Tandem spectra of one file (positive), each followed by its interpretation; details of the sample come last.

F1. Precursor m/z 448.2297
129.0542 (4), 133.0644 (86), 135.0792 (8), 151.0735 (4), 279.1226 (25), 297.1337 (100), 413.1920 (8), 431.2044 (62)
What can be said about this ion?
Assigned ions: 297.1337 C15H21O6+, 133.0644 C9H9O+. C24H34NO7+; most likely C24H30O7 as [M+NH4]+. No structure assigned. (p = 0.97). Elutes at 0.6 min.

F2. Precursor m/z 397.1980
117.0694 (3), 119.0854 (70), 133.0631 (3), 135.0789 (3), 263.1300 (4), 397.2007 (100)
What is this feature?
Composition C24H29O5+; not identified further. (p = 0.96). Elutes at 0.6 min.
Candidates for C24H30O6 [M+H-H2O]+, with the chance of each: Dimethyldibenzylidene sorbitol, Cc1ccc(C2OC3COC(c4ccc(C)c(C)c4)OC3C(C(O)CO)O2)cc1C (21%); Cc1ccc(C)c(C2OC3COC(c4cc(C)ccc4C)OC3C(C(O)CO)O2)c1 (7%); something else (72%)

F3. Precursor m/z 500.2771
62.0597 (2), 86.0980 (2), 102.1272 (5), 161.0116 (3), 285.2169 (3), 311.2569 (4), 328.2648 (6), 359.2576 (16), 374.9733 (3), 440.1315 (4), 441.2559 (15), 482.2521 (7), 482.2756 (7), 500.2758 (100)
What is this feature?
Lipid: LPE 20:5 (C25H42NO7P, [M+H]+). Elutes at 1.1 min.

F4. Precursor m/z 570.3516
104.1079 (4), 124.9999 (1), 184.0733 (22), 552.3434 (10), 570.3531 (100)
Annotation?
Level 3: LPC 22:5 | C30H52NO7P | [M+H]+. Elutes at 1.4 min.

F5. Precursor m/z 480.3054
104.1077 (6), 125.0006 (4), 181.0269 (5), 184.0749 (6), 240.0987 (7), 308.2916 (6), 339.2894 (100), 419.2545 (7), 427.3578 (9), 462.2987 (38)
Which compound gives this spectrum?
Fragment formulas: 462.2987 C23H45NO6P+, 419.2545 C21H40O6P+, 339.2894 C21H39O3+, 240.0987 C8H19NO5P+, 184.0749 C12H10NO+, 104.1077 C5H14NO+. Composition C23H47NO7P+; not identified further. Class: Glycerophospholipids. (p = 1.00). Elutes at 1.8 min.

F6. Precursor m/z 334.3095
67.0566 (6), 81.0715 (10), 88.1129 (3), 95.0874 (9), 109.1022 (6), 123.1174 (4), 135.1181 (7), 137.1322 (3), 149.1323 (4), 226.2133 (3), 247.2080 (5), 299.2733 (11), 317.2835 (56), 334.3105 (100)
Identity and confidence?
Main product ions: 317.2835 C22H37O+, 299.2733 C22H35+, 135.1181 C10H15+. Composition C22H40NO+; not identified further. (p = 0.99). Elutes at 3.2 min.

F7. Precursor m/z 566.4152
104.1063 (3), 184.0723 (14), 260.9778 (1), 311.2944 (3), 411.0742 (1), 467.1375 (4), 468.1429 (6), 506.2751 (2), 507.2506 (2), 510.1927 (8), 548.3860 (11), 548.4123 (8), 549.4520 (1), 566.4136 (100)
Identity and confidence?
Assigned ions: 311.2944 C20H39O2+, 104.1063 C5H14NO+. Level 3: LPC 21:0 | C29H60NO7P | [M+H]+. Elutes at 3.7 min.

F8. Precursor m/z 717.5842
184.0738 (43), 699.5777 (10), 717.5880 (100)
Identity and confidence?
[M+H]+ of SM 35:1;O2, C40H81N2O6P. (p = 0.98). Elutes at 5.7 min.

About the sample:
Sample origin: Rattus norvegicus
Study design: Plasma metabolomics of rats selected for high or low response to training (HRT, LRT) or high or low intrinsic running capacity (HCR, LCR). Aged rats were trained or left untrained, and young, mature and old animals were compared.
Run details: material: plasma; time: 106 week of age; strain: high responder to training (HRT); sex: Female; method: RP LC-QTOF; treatment: untrained control
Data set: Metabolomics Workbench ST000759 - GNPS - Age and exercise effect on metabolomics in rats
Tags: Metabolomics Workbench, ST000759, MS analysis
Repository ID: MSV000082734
